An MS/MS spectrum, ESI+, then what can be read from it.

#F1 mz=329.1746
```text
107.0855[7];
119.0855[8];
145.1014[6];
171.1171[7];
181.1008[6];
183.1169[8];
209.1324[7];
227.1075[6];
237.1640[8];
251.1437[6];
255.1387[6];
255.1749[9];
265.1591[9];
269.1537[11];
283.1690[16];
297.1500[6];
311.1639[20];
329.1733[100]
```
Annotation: Composition C20H25O4+; not identified further. Estimated probability 0.99. tR 8.9 min.

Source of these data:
Source given for the study: environmental samples
Acquired on: Q Exactive
Material: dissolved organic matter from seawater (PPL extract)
Extract: solid phase extraction (PPL), methanol
Method: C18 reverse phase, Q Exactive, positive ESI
Study: Lab ETNP 2017 and 2018
